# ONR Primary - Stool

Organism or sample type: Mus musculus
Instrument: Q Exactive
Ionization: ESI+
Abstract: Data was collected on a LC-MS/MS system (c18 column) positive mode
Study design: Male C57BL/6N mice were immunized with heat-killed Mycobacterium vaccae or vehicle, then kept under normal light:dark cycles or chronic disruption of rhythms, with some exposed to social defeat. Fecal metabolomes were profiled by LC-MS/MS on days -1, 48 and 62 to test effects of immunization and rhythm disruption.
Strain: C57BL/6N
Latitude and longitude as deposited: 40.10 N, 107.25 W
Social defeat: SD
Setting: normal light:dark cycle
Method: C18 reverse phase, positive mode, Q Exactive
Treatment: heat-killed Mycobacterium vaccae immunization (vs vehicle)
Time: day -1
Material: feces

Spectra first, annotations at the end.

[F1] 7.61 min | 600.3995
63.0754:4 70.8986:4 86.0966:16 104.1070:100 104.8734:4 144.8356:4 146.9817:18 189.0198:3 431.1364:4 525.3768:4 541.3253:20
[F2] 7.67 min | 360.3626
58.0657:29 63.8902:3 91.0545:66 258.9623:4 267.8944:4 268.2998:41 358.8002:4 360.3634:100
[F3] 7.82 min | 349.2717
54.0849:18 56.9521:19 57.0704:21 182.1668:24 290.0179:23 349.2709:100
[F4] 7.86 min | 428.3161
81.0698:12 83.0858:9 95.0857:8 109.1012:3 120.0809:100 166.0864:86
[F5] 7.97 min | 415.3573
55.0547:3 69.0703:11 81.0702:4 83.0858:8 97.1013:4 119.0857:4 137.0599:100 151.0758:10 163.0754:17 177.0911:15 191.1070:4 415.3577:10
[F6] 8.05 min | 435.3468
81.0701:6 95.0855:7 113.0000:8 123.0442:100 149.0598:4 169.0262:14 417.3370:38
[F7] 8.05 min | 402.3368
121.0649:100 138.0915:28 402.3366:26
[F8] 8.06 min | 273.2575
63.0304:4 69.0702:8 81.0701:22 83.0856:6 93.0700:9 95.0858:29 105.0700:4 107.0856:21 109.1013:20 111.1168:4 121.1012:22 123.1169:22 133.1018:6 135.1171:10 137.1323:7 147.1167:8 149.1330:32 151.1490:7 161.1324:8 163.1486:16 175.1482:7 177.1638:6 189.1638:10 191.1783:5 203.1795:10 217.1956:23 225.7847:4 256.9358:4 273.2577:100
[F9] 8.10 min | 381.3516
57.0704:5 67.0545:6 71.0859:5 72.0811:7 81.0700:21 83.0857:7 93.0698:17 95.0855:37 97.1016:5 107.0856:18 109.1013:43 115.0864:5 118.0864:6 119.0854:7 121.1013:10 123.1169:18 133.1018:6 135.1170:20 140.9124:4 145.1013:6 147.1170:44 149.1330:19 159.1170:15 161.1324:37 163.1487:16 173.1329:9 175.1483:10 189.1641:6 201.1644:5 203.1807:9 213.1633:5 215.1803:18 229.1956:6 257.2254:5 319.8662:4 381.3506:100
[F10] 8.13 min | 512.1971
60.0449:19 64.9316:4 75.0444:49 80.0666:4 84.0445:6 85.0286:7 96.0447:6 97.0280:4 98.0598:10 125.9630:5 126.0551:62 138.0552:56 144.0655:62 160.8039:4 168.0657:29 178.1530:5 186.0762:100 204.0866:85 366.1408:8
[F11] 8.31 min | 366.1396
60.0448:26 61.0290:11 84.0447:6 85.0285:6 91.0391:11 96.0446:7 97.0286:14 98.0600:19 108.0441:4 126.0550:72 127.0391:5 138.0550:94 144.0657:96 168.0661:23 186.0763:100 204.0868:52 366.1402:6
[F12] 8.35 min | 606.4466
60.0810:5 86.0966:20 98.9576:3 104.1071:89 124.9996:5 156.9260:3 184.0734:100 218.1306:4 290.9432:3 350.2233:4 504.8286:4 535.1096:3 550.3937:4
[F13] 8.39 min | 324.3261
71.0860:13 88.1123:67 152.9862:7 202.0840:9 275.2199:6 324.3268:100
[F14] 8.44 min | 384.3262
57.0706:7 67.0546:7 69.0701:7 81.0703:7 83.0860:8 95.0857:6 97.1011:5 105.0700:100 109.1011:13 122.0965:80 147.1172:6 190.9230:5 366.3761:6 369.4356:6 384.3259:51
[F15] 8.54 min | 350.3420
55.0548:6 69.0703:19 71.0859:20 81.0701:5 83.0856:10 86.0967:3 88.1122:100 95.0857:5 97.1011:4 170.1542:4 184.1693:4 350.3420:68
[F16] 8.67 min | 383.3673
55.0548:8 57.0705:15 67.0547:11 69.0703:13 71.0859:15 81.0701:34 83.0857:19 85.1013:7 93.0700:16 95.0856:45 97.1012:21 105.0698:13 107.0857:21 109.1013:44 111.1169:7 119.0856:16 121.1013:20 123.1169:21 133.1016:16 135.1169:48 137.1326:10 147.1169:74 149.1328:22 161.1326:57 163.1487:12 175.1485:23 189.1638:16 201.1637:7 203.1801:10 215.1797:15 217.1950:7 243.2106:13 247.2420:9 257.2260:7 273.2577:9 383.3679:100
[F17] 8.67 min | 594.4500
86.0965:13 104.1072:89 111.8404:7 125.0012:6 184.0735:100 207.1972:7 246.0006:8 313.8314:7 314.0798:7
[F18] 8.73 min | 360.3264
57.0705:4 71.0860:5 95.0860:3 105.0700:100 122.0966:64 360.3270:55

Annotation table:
F1 (600.3995): [M+Na]+ of LPC 22:1, C30H60NO7P.
Peak formulas, by exact mass: m/z 541.3253 C27H51NaO7P+ loss of C3H9N | m/z 146.9817 C2H5NaO4P+ | m/z 104.1070 C5H14NO+ | m/z 86.0966 C5H12N+
F2 (360.3626): Composition C25H46N+; not identified further. Likely class: Benzene and substituted derivatives.
Peak formulas, by exact mass: m/z 360.3634 C25H46N+ (precursor) | m/z 268.2998 C18H38N+ loss of C7H8 | m/z 91.0545 C7H7+ | m/z 58.0657 C3H8N+
F3 (349.2717): Not annotated.
F4 (428.3161): C27H41NO3, seen as [M+H]+: FA 18:2 amide of phenylalanine. Class: N-acyl amide.
Peak formulas, by exact mass: m/z 166.0864 C9H12NO2+ | m/z 120.0809 C8H10N+ | m/z 109.1012 C8H13+ | m/z 95.0857 C7H11+ | m/z 83.0858 C6H11+ | m/z 81.0698 C6H9+
F5 (415.3573): Composition C28H47O2+; not identified further. Likely class: Prenol lipids.
Peak formulas, by exact mass: m/z 415.3577 C28H47O2+ (precursor) | m/z 191.1070 C12H15O2+ | m/z 177.0911 C11H13O2+ | m/z 163.0754 C10H11O2+ | m/z 151.0758 C9H11O2+ | m/z 137.0599 C8H9O2+ | m/z 119.0857 C9H11+ | m/z 83.0858 C6H11+ | m/z 69.0703 C5H9+
F6 (435.3468): Composition C27H47O4+; not identified further.
Peak formulas, by exact mass: m/z 417.3370 C27H45O3+ loss of H2O | m/z 149.0598 C9H9O2+ | m/z 123.0442 C7H7O2+ | m/z 95.0855 C7H11+ | m/z 81.0701 C6H9+
F7 (402.3368): C26H44NO2+; most likely C26H43NO2 as [M+H]+. No structure assigned. Likely class: Phenols.
Peak formulas, by exact mass: m/z 402.3366 C26H44NO2+ (precursor) | m/z 138.0915 C8H12NO+ | m/z 121.0649 C8H9O+
F8 (273.2575): Composition C20H33+; not identified further.
Peak formulas, by exact mass: m/z 273.2577 C20H33+ (precursor) | m/z 217.1956 C16H25+ loss of C4H8 | m/z 203.1795 C15H23+ loss of C5H10 | m/z 189.1638 C14H21+ loss of C6H12 | m/z 177.1638 C13H21+ loss of C7H12 | m/z 175.1482 C13H19+ loss of C7H14 | m/z 163.1486 C12H19+ loss of C8H14 | m/z 161.1324 C12H17+ loss of C8H16 | m/z 151.1490 C11H19+ loss of C9H14 | m/z 149.1330 C11H17+ loss of C9H16 | m/z 147.1167 C11H15+ loss of C9H18 | m/z 137.1323 C10H17+ loss of C10H16 | m/z 135.1171 C10H15+ loss of C10H18 | m/z 133.1018 C10H13+ loss of C10H20 | m/z 123.1169 C9H15+ loss of C11H18 | m/z 121.1012 C9H13+ loss of C11H20 | m/z 111.1168 C8H15+ loss of C12H18 | m/z 109.1013 C8H13+ loss of C12H20 | m/z 107.0856 C8H11+ loss of C12H22 | m/z 105.0700 C8H9+ loss of C12H24 | m/z 95.0858 C7H11+ loss of C13H22 | m/z 93.0700 C7H9+ loss of C13H24 | m/z 83.0856 C6H11+ loss of C14H22 | m/z 81.0701 C6H9+ loss of C14H24 | m/z 69.0702 C5H9+
F9 (381.3516): Composition C28H45+; not identified further. Likely class: Steroids and steroid derivatives.
Peak formulas, by exact mass: m/z 381.3506 C28H45+ (precursor) | m/z 229.1956 C17H25+ loss of C11H20 | m/z 215.1803 C16H23+ loss of C12H22 | m/z 213.1633 C16H21+ loss of C12H24 | m/z 201.1644 C15H21+ loss of C13H24 | m/z 189.1641 C14H21+ loss of C14H24 | m/z 175.1483 C13H19+ | m/z 173.1329 C13H17+ | m/z 163.1487 C12H19+ | m/z 161.1324 C12H17+ | m/z 159.1170 C12H15+ | m/z 149.1330 C11H17+ | m/z 147.1170 C11H15+ | m/z 145.1013 C11H13+ | m/z 135.1170 C10H15+ | m/z 133.1018 C10H13+ | m/z 123.1169 C9H15+ | m/z 121.1013 C9H13+ | m/z 119.0854 C9H11+ | m/z 109.1013 C8H13+ | m/z 107.0856 C8H11+ | m/z 97.1016 C7H13+ | m/z 95.0855 C7H11+ | m/z 93.0698 C7H9+ | m/z 83.0857 C6H11+ | m/z 81.0700 C6H9+ | m/z 71.0859 C5H11+ | m/z 67.0545 C5H7+ | m/z 57.0704 C4H9+
F10 (512.1971): Composition C20H34NO14+; not identified further. Likely class: Organooxygen compounds.
Peak formulas, by exact mass: m/z 366.1408 C14H24NO10+ loss of C6H10O4 | m/z 204.0866 C8H14NO5+ | m/z 186.0762 C8H12NO4+ | m/z 168.0657 C8H10NO3+ | m/z 144.0655 C6H10NO3+ | m/z 138.0552 C7H8NO2+ | m/z 126.0551 C6H8NO2+ | m/z 98.0598 C5H8NO+ | m/z 96.0447 C5H6NO+ | m/z 85.0286 C4H5O2+ | m/z 84.0445 C4H6NO+ | m/z 75.0444 C3H7O2+ | m/z 60.0449 C2H6NO+
F11 (366.1396): Composition C14H24NO10+; not identified further. Likely class: Organooxygen compounds.
Peak formulas, by exact mass: m/z 366.1402 C14H24NO10+ (precursor) | m/z 204.0868 C8H14NO5+ loss of C6H10O5 | m/z 186.0763 C8H12NO4+ loss of C6H12O6 | m/z 168.0661 C8H10NO3+ loss of C6H14O7 | m/z 144.0657 C6H10NO3+ | m/z 138.0550 C7H8NO2+ | m/z 127.0391 C6H7O3+ | m/z 126.0550 C6H8NO2+ | m/z 108.0441 C6H6NO+ | m/z 98.0600 C5H8NO+ | m/z 97.0286 C5H5O2+ | m/z 96.0446 C5H6NO+ | m/z 91.0391 C3H7O3+ | m/z 85.0285 C4H5O2+ | m/z 84.0447 C4H6NO+ | m/z 61.0290 C2H5O2+ | m/z 60.0448 C2H6NO+
F12 (606.4466): [M+H]+ of LPC 24:1, C32H64NO7P (rule-based lipid annotation).
Peak formulas, by exact mass: m/z 184.0734 C5H15NO4P+ | m/z 124.9996 C2H6O4P+ | m/z 104.1071 C5H14NO+ | m/z 86.0966 C5H12N+ | m/z 60.0810 C3H10N+
F13 (324.3261): Composition C21H42NO+; not identified further. Possibly formed in the source.
Peak formulas, by exact mass: m/z 324.3268 C21H42NO+ (precursor) | m/z 88.1123 C5H14N+ | m/z 71.0860 C5H11+
F14 (384.3262): C26H42NO+; most likely C26H41NO as [M+H]+. No structure assigned. Likely class: Fatty Acyls.
Peak formulas, by exact mass: m/z 384.3259 C26H42NO+ (precursor) | m/z 147.1172 C11H15+ | m/z 122.0965 C8H12N+ | m/z 109.1011 C8H13+ | m/z 105.0700 C8H9+ | m/z 97.1011 C7H13+ | m/z 95.0857 C7H11+ | m/z 83.0860 C6H11+ | m/z 81.0703 C6H9+ | m/z 69.0701 C5H9+ | m/z 67.0546 C5H7+ | m/z 57.0706 C4H9+
F15 (350.3420): [M+H]+ of C23H43NO. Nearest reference: *NCCCCC with * = one 18:2 acyl chain; the fit is partial. Double-bond position and branching are not determined.
Peak formulas, by exact mass: m/z 350.3420 C23H44NO+ (precursor) | m/z 184.1693 C11H22NO+ loss of C12H22 | m/z 170.1542 C10H20NO+ loss of C13H24 | m/z 97.1011 C7H13+ | m/z 95.0857 C7H11+ | m/z 88.1122 C5H14N+ | m/z 86.0967 C5H12N+ | m/z 83.0856 C6H11+ | m/z 81.0701 C6H9+ | m/z 71.0859 C5H11+ | m/z 69.0703 C5H9+ | m/z 55.0548 C4H7+
F16 (383.3673): Composition C28H47+; not identified further. Likely class: Steroids and steroid derivatives.
Peak formulas, by exact mass: m/z 383.3679 C28H47+ (precursor) | m/z 273.2577 C20H33+ loss of C8H14 | m/z 257.2260 C19H29+ loss of C9H18 | m/z 247.2420 C18H31+ loss of C10H16 | m/z 243.2106 C18H27+ loss of C10H20 | m/z 217.1950 C16H25+ loss of C12H22 | m/z 215.1797 C16H23+ loss of C12H24 | m/z 203.1801 C15H23+ loss of C13H24 | m/z 201.1637 C15H21+ loss of C13H26 | m/z 189.1638 C14H21+ loss of C14H26 | m/z 175.1485 C13H19+ | m/z 163.1487 C12H19+ | m/z 161.1326 C12H17+ | m/z 149.1328 C11H17+ | m/z 147.1169 C11H15+ | m/z 137.1326 C10H17+ | m/z 135.1169 C10H15+ | m/z 133.1016 C10H13+ | m/z 123.1169 C9H15+ | m/z 121.1013 C9H13+ | m/z 119.0856 C9H11+ | m/z 111.1169 C8H15+ | m/z 109.1013 C8H13+ | m/z 107.0857 C8H11+ | m/z 105.0698 C8H9+ | m/z 97.1012 C7H13+ | m/z 95.0856 C7H11+ | m/z 93.0700 C7H9+ | m/z 85.1013 C6H13+ | m/z 83.0857 C6H11+ | m/z 81.0701 C6H9+ | m/z 71.0859 C5H11+ | m/z 69.0703 C5H9+ | m/z 67.0547 C5H7+ | m/z 57.0705 C4H9+ | m/z 55.0548 C4H7+
F17 (594.4500): Lipid: LPC 23:0 (C31H64NO7P, [M+H]+).
Peak formulas, by exact mass: m/z 184.0735 C5H15NO4P+ | m/z 104.1072 C5H14NO+ | m/z 86.0965 C5H12N+
F18 (360.3264): C24H42NO+; most likely C24H41NO as [M+H]+. No structure assigned. Likely class: Fatty Acyls.
Peak formulas, by exact mass: m/z 360.3270 C24H42NO+ (precursor) | m/z 122.0966 C8H12N+ | m/z 105.0700 C8H9+ | m/z 71.0860 C5H11+
Ranked candidates for C24H41NO [M+H]+: C16 0 N-Acyl 2-phenylethylamine, CCCCCCCCCCCCCCCC(=O)NCCc1ccccc1, p=0.30 | other, p=0.70
